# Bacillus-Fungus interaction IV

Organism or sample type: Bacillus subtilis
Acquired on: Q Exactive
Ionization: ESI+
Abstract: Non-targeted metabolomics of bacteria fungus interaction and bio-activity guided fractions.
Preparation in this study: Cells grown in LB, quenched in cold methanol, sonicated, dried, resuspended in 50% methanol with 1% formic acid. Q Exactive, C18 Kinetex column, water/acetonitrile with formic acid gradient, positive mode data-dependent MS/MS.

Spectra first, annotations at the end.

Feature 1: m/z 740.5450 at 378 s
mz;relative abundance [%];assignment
81.0701;12;C6H9+
83.0857;9;C6H11+
85.1014;7;C6H13+
91.9028;2;
95.0856;19;C7H11+
97.1012;9;C7H13+
109.1012;12;C8H13+
111.1170;5;C8H15+
123.1171;6;C9H15+
125.1319;1;
137.1326;5;C10H17+
151.1486;2;
250.0566;2;
299.2588;5;C18H35O3+
327.2909;3;
482.1071;1;
551.5038;100;C35H67O4+ loss of C3H12NO6P
702.7471;2;
Feature 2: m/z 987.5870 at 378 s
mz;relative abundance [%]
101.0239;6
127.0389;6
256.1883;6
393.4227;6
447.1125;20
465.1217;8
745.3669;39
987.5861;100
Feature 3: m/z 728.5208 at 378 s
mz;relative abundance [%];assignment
81.0701;17;C6H9+
83.0859;12;C6H11+
85.1015;7;C6H13+
91.9038;7;
95.0857;17;C7H11+
97.1013;13;C7H13+
109.1013;10;C8H13+
111.1169;5;C8H15+
120.9663;65;
123.1170;9;C9H15+
137.1329;4;C10H17+
164.0094;4;C2H8NNaO4P+
178.0245;29;C3H10NNaO4P+
401.2088;7;C18H35NaO6P+
551.5045;83;
573.4857;100;
671.4625;99;C35H69NaO8P+ loss of C3H7N
728.5225;30;C38H76NNaO8P+ (precursor)
Feature 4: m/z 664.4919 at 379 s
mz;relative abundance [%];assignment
81.0701;19;C6H9+
83.0858;10;C6H11+
85.1013;6;C6H13+
91.9048;3;
95.0858;24;C7H11+
97.1013;11;C7H13+
109.1015;11;C8H13+
111.1168;8;C8H15+
114.1513;1;
123.1170;8;C9H15+
137.1324;6;C10H17+
151.1491;2;
268.2641;4;
299.2588;3;
397.3074;1;
509.4561;27;C32H61O4+ loss of C3H10NO4P
523.4725;100;C33H63O4+ loss of C2H8NO4P
579.9317;2;
Feature 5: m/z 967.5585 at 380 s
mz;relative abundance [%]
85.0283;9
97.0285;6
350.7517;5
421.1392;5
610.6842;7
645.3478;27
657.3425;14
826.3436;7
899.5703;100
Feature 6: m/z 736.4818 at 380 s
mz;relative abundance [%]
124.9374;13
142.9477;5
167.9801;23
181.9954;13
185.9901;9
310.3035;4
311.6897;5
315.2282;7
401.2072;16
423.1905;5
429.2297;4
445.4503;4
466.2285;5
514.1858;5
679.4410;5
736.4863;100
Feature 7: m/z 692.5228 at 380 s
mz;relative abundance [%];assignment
81.0701;22;C6H9+
83.0858;14;C6H11+
85.1014;11;C6H13+
95.0856;33;C7H11+
97.1013;15;C7H13+
109.1013;19;C8H13+
111.1168;6;C8H15+
123.1168;10;C9H15+
125.1325;3;
137.1326;6;C10H17+
151.1482;3;
156.0425;2;
207.2113;2;
268.2644;5;C17H34NO+
299.2585;2;
327.2893;2;
537.4882;60;C34H65O4+ loss of C3H10NO4P
551.5040;100;C35H67O4+ loss of C2H8NO4P
Feature 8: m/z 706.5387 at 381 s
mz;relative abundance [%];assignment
81.0702;13;C6H9+
83.0858;10;C6H11+
85.1014;6;C6H13+
95.0856;20;C7H11+
97.1014;8;C7H13+
109.1014;11;C8H13+
111.1169;6;C8H15+
123.1171;6;C9H15+
125.1324;2;
137.1325;3;
151.1482;2;
156.0423;2;
327.2900;1;
551.5038;100;C35H67O4+ loss of C3H10NO4P
565.5192;1;

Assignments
1 (740.5450): [M+NH4]+ of PG 32:0, C38H75O10P (rule-based lipid annotation).
2 (987.5870): No annotation.
3 (728.5208): Ion C38H76NNaO8P+, likely [M+Na]+ of C38H76NO8P; structure open. Likely class: Glycerophospholipids.
Chance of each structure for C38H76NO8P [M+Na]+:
0.07 PE-NMe(16:0/16:0), CCCCCCCCCCCCCCCC(=O)OCC(COP(=O)(O)OCCNC)OC(=O)CCCCCCCCCCCCCCC
0.06 CCCCCCCCCCCCCCCCC(=O)OCC(COP(=O)(O)OCCNC)OC(=O)CCCCCCCCCCCCCC (in silico)
0.03 CCCCCCCCCCCCCCCCC(=O)OC(COC(=O)CCCCCCCCCCCCCC)COP(=O)(O)OCCNC (in silico)
0.03 PE-NMe(18:0/14:0), CCCCCCCCCCCCCCCCCC(=O)OCC(COP(=O)(O)OCCNC)OC(=O)CCCCCCCCCCCCC
0.81 not listed
4 (664.4919): PE 30:0, C35H70NO8P, [M+H]+; phosphatidylethanolamine by its class-specific fragments. Only the total of carbons and double bonds is known.
5 (967.5585): Not annotated.
6 (736.4818): Not annotated.
7 (692.5228): [M+H]+ of PE 32:0, C37H74NO8P (rule-based lipid annotation).
8 (706.5387): Ion formula C38H77NO8P+; adduct and structure open. Likely class: Glycerophospholipids.
